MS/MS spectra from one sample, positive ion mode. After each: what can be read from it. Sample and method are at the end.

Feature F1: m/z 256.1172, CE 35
mz 69.0695 intens 8 "C5H9+ (loss of C7H9NO5)", mz 70.0649 intens 14 "C4H8N+ (loss of C8H10O5)", mz 72.0805 intens 6 "C4H10N+ (loss of C8H8O5)", mz 86.0599 intens 5 "C4H8NO+ (loss of C8H10O4)", mz 88.0754 intens 9 "C4H10NO+ (loss of C8H8O4)", mz 89.0594 intens 6 "C4H9O2+ (loss of C8H9NO3)", mz 97.0644 intens 25 "C6H9O+ (loss of C6H9NO4)", mz 98.0596 intens 7 "C5H8NO+ (loss of C7H10O4)", mz 128.0704 intens 5 "C6H10NO2+ (loss of C6H8O3)", mz 140.0336 intens 4 "C6H6NO3+ (loss of C6H12O2)", mz 142.0494 intens 100 "C6H8NO3+ (loss of C6H10O2)", mz 144.1014 intens 7 "C7H14NO2+ (loss of C5H4O3)", mz 154.0493 intens 11 "C7H8NO3+ (loss of C5H10O2)", mz 238.1067 intens 15 "C12H16NO4+ (loss of H2O)"
-> Ion C12H18NO5+, likely [M+H]+ of C12H17NO5; structure open. Observed at 2.9 min.
Ranked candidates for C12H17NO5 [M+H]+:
- CC1=CC(=O)C2(O1)C(=O)NC(O)(CC(C)C)C2O (7%)
- CCC(C)C(Nc1c(O)cc(O)cc1O)C(=O)O (in silico) (5%)
- none of these (88%)

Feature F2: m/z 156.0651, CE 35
mz 68.0253 intens 5, mz 141.0415 intens 100 "C6H7NO3+•", mz 156.0650 intens 44 "precursor"
-> The ion is C7H10NO3+. Observed at 3.0 min.

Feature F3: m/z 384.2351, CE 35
mz 70.0647 intens 4 "C4H8N+", mz 72.0802 intens 2 "C4H10N+", mz 75.9538 intens 2, mz 86.0959 intens 12 "C5H12N+", mz 89.0628 intens 2, mz 106.9295 intens 2, mz 117.0905 intens 3 "C6H13O2+", mz 137.0409 intens 2, mz 155.0809 intens 2, mz 171.1124 intens 2, mz 205.1995 intens 2, mz 268.1642 intens 3, mz 270.8527 intens 2, mz 296.1587 intens 2, mz 309.2025 intens 5 "C16H30NaO4+ (loss of C2H5NO2)", mz 384.2350 intens 100 "precursor"
-> Ion C18H35NNaO6+, likely [M+Na]+ of C18H35NO6; structure open. This ion alone may not settle the call. Observed at 3.0 min.

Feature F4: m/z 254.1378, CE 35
mz 57.0696 intens 20 "C4H9+ (loss of C9H11NO4)", mz 67.0538 intens 23 "C5H7+ (loss of C8H13NO4)", mz 69.0331 intens 28 "C4H5O+ (loss of C9H15NO3)", mz 70.0647 intens 56 "C4H8N+ (loss of C9H12O4)", mz 81.0330 intens 63 "C5H5O+ (loss of C8H15NO3)", mz 81.0694 intens 31 "C6H9+ (loss of C7H11NO4)", mz 87.0436 intens 18 "C4H7O2+ (loss of C9H13NO2)", mz 95.0850 intens 39 "C7H11+ (loss of C6H9NO4)", mz 96.0439 intens 48 "C5H6NO+ (loss of C8H14O3)", mz 98.0595 intens 71 "C5H8NO+ (loss of C8H12O3)", mz 114.0544 intens 60 "C5H8NO2+ (loss of C8H12O2)", mz 123.0798 intens 38 "C8H11O+ (loss of C5H9NO3)", mz 124.0385 intens 16 "C6H6NO2+ (loss of C7H14O2)", mz 126.0543 intens 36 "C6H8NO2+ (loss of C7H12O2)", mz 142.0492 intens 35 "C6H8NO3+ (loss of C7H12O)", mz 152.0701 intens 20 "C8H10NO2+ (loss of C5H10O2)", mz 156.0648 intens 100 "C7H10NO3+ (loss of C6H10O)", mz 165.0904 intens 31 "C10H13O2+ (loss of C3H7NO2)", mz 193.1215 intens 49 "C12H17O2+ (loss of CH3NO2)", mz 218.1169 intens 19 "C13H16NO2+ (loss of 2 H2O)", mz 236.1272 intens 66 "C13H18NO3+ (loss of H2O)", mz 254.1378 intens 49 "precursor"
-> The ion is C13H20NO4+. Observed at 3.0 min.

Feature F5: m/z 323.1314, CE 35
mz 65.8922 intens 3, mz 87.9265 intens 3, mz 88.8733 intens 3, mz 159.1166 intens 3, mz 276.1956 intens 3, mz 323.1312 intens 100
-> No annotation. Observed at 3.1 min.

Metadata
Source: Homo sapiens
Mass spectrometer: Obitrap ID-X Tribrid
Run details: decomposition stage: Skeletonised; clinical group: deceased body donor; material: tibial bone; method: HILIC, positive ESI, metabolomics; time: 834 days post-mortem
Data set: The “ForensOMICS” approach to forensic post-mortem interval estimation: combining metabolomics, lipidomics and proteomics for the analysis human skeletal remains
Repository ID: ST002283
